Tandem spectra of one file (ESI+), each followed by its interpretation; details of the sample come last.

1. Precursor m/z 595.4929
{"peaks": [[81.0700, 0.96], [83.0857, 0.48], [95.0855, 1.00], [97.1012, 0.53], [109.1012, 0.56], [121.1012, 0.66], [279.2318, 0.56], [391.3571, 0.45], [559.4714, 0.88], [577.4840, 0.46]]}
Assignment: The ion is C36H67O6+. Likely class: Fatty Acyls. Elutes at 7.1 min.
Annotated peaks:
m/z 81.0700 C6H9+
m/z 83.0857 C6H11+
m/z 95.0855 C7H11+
m/z 97.1012 C7H13+
m/z 109.1012 C8H13+
m/z 121.1012 C9H13+
m/z 279.2318 C18H31O2+
m/z 391.3571 C26H47O2+
m/z 559.4714 C36H63O4+ loss of 2 H2O
m/z 577.4840 C36H65O5+ loss of H2O

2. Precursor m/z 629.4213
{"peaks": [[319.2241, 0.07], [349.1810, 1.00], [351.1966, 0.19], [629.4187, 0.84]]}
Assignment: Not annotated. Elutes at 7.2 min.

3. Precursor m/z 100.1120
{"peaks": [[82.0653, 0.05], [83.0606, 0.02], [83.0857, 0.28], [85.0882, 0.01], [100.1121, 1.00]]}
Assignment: The ion is C6H14N+. Elutes at 7.2 min.
Annotated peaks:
m/z 83.0857 C6H11+ loss of NH3
m/z 100.1121 C6H14N+ precursor

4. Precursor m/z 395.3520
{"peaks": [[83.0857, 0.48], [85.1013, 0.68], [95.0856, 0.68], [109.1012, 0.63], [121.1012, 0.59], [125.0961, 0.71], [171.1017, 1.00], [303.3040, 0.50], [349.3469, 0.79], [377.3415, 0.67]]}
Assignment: The ion is C25H47O3+. Elutes at 7.3 min.
Annotated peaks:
m/z 83.0857 C6H11+
m/z 85.1013 C6H13+
m/z 95.0856 C7H11+
m/z 109.1012 C8H13+
m/z 121.1012 C9H13+
m/z 125.0961 C8H13O+
m/z 171.1017 C9H15O3+
m/z 303.3040 C22H39+ loss of C3H8O3
m/z 349.3469 C24H45O+ loss of CH2O2
m/z 377.3415 C25H45O2+ loss of H2O

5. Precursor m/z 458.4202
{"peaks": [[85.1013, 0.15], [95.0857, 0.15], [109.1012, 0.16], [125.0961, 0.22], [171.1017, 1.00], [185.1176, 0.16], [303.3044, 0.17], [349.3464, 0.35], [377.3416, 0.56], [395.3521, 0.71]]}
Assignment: Likely formula C27H52O4 ([M+NH4]+, ion C27H56NO4+). Elutes at 7.3 min.
Annotated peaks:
m/z 85.1013 C6H13+
m/z 95.0857 C7H11+
m/z 109.1012 C8H13+
m/z 125.0961 C8H13O+
m/z 171.1017 C9H15O3+
m/z 185.1176 C10H17O3+
m/z 349.3464 C24H45O+
m/z 377.3416 C25H45O2+ loss of C2H11NO2
m/z 395.3521 C25H47O3+ loss of C2H9NO

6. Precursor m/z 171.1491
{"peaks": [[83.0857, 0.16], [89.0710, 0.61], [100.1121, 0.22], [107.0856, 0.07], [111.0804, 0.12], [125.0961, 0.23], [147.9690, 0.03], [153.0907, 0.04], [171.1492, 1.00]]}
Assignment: Likely formula C9H18N2O ([M+H]+, ion C9H19N2O+). Elutes at 7.3 min.
Chance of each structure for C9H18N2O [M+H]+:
1-Cyclohexyl-3-ethylurea, CCNC(=O)NC1CCCCC1 0.23
2-amino-N-cyclohexylpropanamide, CC(N)C(=O)NC1CCCCC1 0.07
not listed 0.70
Annotated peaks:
m/z 83.0857 C6H11+ loss of C3H8N2O
m/z 89.0710 C3H9N2O+ loss of C6H10
m/z 100.1121 C6H14N+ loss of C3H5NO
m/z 107.0856 C8H11+ loss of CH8N2O
m/z 111.0804 C7H11O+ loss of C2H8N2
m/z 125.0961 C8H13O+ loss of CH6N2
m/z 171.1492 C9H19N2O+ precursor

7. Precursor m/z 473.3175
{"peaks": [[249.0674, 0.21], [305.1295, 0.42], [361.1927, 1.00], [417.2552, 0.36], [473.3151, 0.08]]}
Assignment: Likely formula C29H45O3P ([M+H]+, ion C29H46O3P+). Likely class: Benzene and substituted derivatives. Elutes at 7.3 min.
Chance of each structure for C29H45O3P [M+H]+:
CC(C)(C)c1ccc(OP(C)(=O)Oc2ccc(C(C)(C)C)cc2C(C)(C)C)c(C(C)(C)C)c1 0.25
bis(2,4-ditert-butylphenyl) methyl phosphite, COP(Oc1ccc(C(C)(C)C)cc1C(C)(C)C)Oc1ccc(C(C)(C)C)cc1C(C)(C)C 0.14
Cc1cc(C(C)(C)C)c(OP(O)Oc2ccc(C(C)(C)C)cc2C(C)(C)C)c(C(C)(C)C)c1 0.11
not listed 0.50
Annotated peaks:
m/z 249.0674 C13H14O3P+
m/z 305.1295 C17H22O3P+
m/z 361.1927 C21H30O3P+
m/z 417.2552 C25H38O3P+ loss of C4H8
m/z 473.3151 C29H46O3P+ precursor

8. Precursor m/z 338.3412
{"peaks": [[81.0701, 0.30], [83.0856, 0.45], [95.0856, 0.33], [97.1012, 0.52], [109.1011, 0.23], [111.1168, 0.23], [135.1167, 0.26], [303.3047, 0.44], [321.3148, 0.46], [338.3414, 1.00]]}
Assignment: Likely formula C22H43NO ([M+H]+, ion C22H44NO+). Likely class: Fatty Acyls. Elutes at 7.3 min.
Annotated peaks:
m/z 81.0701 C6H9+
m/z 83.0856 C6H11+
m/z 95.0856 C7H11+
m/z 97.1012 C7H13+
m/z 109.1011 C8H13+
m/z 111.1168 C8H15+
m/z 135.1167 C10H15+
m/z 303.3047 C22H39+ loss of H2O + NH3
m/z 321.3148 C22H41O+ loss of NH3
m/z 338.3414 C22H44NO+ precursor

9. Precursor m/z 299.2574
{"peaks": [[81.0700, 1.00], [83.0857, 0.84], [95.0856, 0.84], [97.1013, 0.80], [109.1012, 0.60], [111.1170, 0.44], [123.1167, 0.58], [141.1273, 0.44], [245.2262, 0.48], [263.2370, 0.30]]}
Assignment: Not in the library, but it fragments like FA 18:2 offset by +18.0106 = +H2O. 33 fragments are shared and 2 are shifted. Ion formula C18H35O3+. Most simply water added: a hydrated form, or a less dehydrated ion of the same compound, position undetermined. The link is tentative. Elutes at 7.4 min.
Annotated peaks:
m/z 81.0700 C6H9+
m/z 83.0857 C6H11+
m/z 95.0856 C7H11+
m/z 97.1013 C7H13+
m/z 109.1012 C8H13+
m/z 111.1170 C8H15+
m/z 123.1167 C9H15+
m/z 141.1273 C9H17O+
m/z 245.2262 C18H29+ loss of 3 H2O
m/z 263.2370 C18H31O+ loss of 2 H2O

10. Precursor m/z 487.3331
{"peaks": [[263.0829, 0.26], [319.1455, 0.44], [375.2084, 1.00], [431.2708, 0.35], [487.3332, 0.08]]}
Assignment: Likely formula C30H47O3P ([M+H]+, ion C30H48O3P+). Likely class: Benzene and substituted derivatives. Elutes at 7.5 min.
Chance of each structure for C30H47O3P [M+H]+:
CCP(=O)(Oc1ccc(C(C)(C)C)cc1C(C)(C)C)Oc1ccc(C(C)(C)C)cc1C(C)(C)C (in silico) 0.08
bis(2,4-ditert-butyl-6-methylphenyl) hydrogen phosphite, Cc1cc(C(C)(C)C)cc(C(C)(C)C)c1OP(O)Oc1c(C)cc(C(C)(C)C)cc1C(C)(C)C 0.06
bis(2,4-ditert-butylphenyl) ethyl phosphite, CCOP(Oc1ccc(C(C)(C)C)cc1C(C)(C)C)Oc1ccc(C(C)(C)C)cc1C(C)(C)C 0.04
bis(2,6-ditert-butyl-4-methylphenyl) hydrogen phosphite, Cc1cc(C(C)(C)C)c(OP(O)Oc2c(C(C)(C)C)cc(C)cc2C(C)(C)C)c(C(C)(C)C)c1 0.04
not listed 0.78
Annotated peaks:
m/z 263.0829 C14H16O3P+
m/z 319.1455 C18H24O3P+
m/z 375.2084 C22H32O3P+
m/z 431.2708 C26H40O3P+ loss of C4H8
m/z 487.3332 C30H48O3P+ precursor

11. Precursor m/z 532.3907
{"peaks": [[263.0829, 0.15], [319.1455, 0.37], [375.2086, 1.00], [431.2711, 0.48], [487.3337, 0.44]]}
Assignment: The ion is C32H55NO3P+. Likely class: Benzene and substituted derivatives. Elutes at 7.5 min.
Annotated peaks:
m/z 263.0829 C14H16O3P+
m/z 319.1455 C18H24O3P+
m/z 375.2086 C22H32O3P+
m/z 431.2711 C26H40O3P+
m/z 487.3337 C30H48O3P+ loss of C2H7N

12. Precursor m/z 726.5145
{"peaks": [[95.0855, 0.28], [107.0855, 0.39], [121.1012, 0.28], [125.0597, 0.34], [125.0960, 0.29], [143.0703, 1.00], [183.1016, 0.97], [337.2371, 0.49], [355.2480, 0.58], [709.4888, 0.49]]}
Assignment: The ion is C40H72NO10+. Elutes at 7.5 min.
Annotated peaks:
m/z 95.0855 C7H11+
m/z 107.0855 C8H11+
m/z 121.1012 C9H13+
m/z 125.0597 C7H9O2+
m/z 125.0960 C8H13O+
m/z 143.0703 C7H11O3+
m/z 183.1016 C10H15O3+
m/z 337.2371 C20H33O4+
m/z 355.2480 C20H35O5+
m/z 709.4888 C40H69O10+ loss of NH3

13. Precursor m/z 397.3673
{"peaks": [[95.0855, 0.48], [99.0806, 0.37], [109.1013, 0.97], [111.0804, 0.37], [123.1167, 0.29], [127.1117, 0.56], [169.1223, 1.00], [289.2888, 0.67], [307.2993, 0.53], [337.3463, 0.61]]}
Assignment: The ion is C25H49O3+. Elutes at 7.5 min.
Annotated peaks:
m/z 95.0855 C7H11+
m/z 99.0806 C6H11O+
m/z 109.1013 C8H13+
m/z 111.0804 C7H11O+
m/z 123.1167 C9H15+
m/z 127.1117 C8H15O+
m/z 169.1223 C10H17O2+
m/z 307.2993 C21H39O+ loss of C4H10O2
m/z 337.3463 C23H45O+ loss of C2H4O2

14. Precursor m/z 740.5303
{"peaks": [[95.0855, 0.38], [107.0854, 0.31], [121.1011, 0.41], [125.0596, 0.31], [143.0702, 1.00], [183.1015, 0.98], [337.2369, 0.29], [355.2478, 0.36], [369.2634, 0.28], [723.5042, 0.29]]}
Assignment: Likely formula C41H70O10 ([M+NH4]+, ion C41H74NO10+). Elutes at 7.7 min.
Annotated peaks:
m/z 95.0855 C7H11+
m/z 107.0854 C8H11+
m/z 121.1011 C9H13+
m/z 125.0596 C7H9O2+
m/z 143.0702 C7H11O3+
m/z 183.1015 C10H15O3+
m/z 337.2369 C20H33O4+
m/z 355.2478 C20H35O5+
m/z 369.2634 C21H37O5+
m/z 723.5042 C41H71O10+ loss of NH3

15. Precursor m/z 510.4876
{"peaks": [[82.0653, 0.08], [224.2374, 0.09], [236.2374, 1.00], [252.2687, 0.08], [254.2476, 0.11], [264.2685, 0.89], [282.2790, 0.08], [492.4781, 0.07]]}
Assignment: [M+H]+ of Cer 32:1;O2, C32H63NO3 (rule-based lipid annotation). Only the total of carbons and double bonds is known. Elutes at 8.0 min.
Annotated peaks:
m/z 82.0653 C5H8N+
m/z 224.2374 C15H30N+
m/z 236.2374 C16H30N+
m/z 252.2687 C17H34N+
m/z 254.2476 C16H32NO+
m/z 264.2685 C18H34N+
m/z 282.2790 C18H36NO+
m/z 492.4781 C32H62NO2+ loss of H2O

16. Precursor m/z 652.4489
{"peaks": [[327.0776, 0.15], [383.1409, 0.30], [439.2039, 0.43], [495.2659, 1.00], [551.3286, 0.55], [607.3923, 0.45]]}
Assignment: No annotation. Elutes at 8.1 min.

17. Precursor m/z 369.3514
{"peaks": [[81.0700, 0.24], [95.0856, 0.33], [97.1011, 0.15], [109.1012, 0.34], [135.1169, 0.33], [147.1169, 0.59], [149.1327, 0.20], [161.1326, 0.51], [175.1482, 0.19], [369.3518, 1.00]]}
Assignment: The ion is C27H45+. Likely class: Steroids and steroid derivatives. Elutes at 8.2 min.
Annotated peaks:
m/z 81.0700 C6H9+
m/z 95.0856 C7H11+
m/z 97.1011 C7H13+
m/z 109.1012 C8H13+
m/z 135.1169 C10H15+
m/z 147.1169 C11H15+
m/z 149.1327 C11H17+
m/z 161.1326 C12H17+
m/z 175.1482 C13H19+
m/z 369.3518 C27H45+ precursor

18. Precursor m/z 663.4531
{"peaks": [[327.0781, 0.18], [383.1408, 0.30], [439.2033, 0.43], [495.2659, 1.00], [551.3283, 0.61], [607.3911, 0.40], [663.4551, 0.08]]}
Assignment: Putatively Tris(2,4-di-tert-butylphenyl)phosphate (C42H63O4P, [M+H]+): CC(C)(C)c1cc(C(C)(C)C)ccc1OP(=O)(Oc1ccc(C(C)(C)C)cc1C(C)(C)C)Oc1ccc(C(C)(C)C)cc1C(C)(C)C. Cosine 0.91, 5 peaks. Elutes at 8.7 min.
Annotated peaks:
m/z 383.1408 C22H24O4P+
m/z 439.2033 C26H32O4P+
m/z 495.2659 C30H40O4P+
m/z 551.3283 C34H48O4P+
m/z 607.3911 C38H56O4P+ loss of C4H8
m/z 663.4551 C42H64O4P+ precursor

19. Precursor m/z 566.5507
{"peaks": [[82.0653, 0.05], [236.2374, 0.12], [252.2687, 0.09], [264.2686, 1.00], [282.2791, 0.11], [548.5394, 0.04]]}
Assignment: Level 3: Cer 18:1;O2/18:0 | C36H71NO3 | [M+H]+. Elutes at 9.2 min.
Annotated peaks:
m/z 82.0653 C5H8N+
m/z 236.2374 C16H30N+
m/z 252.2687 C17H34N+
m/z 264.2686 C18H34N+
m/z 282.2791 C18H36NO+
m/z 548.5394 C36H70NO2+ loss of H2O

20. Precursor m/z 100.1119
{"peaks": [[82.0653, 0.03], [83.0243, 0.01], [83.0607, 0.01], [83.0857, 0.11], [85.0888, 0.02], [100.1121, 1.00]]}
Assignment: The ion is C6H14N+. Elutes at 9.7 min.
Annotated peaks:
m/z 83.0857 C6H11+ loss of NH3
m/z 100.1121 C6H14N+ precursor

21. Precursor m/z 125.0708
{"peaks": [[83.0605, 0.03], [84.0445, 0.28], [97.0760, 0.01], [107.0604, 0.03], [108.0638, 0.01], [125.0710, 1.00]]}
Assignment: The ion is C6H9N2O+. Elutes at 9.7 min.
Annotated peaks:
m/z 83.0605 C4H7N2+ loss of C2H2O
m/z 84.0445 C4H6NO+ loss of C2H3N
m/z 97.0760 C5H9N2+ loss of CO
m/z 107.0604 C6H7N2+ loss of H2O
m/z 125.0710 C6H9N2O+ precursor

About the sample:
Species: Homo sapiens
Acquired on: Q Exactive
Study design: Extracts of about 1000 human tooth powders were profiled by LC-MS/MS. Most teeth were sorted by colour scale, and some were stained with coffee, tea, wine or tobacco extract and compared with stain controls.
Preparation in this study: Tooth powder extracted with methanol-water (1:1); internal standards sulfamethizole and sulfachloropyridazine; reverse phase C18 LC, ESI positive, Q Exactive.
Extract: methanol-water (1:1)
Clinical group: no disease reported
Material: tooth powder
Method: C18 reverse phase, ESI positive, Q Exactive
Data set: phase2 1000 teeth
MassIVE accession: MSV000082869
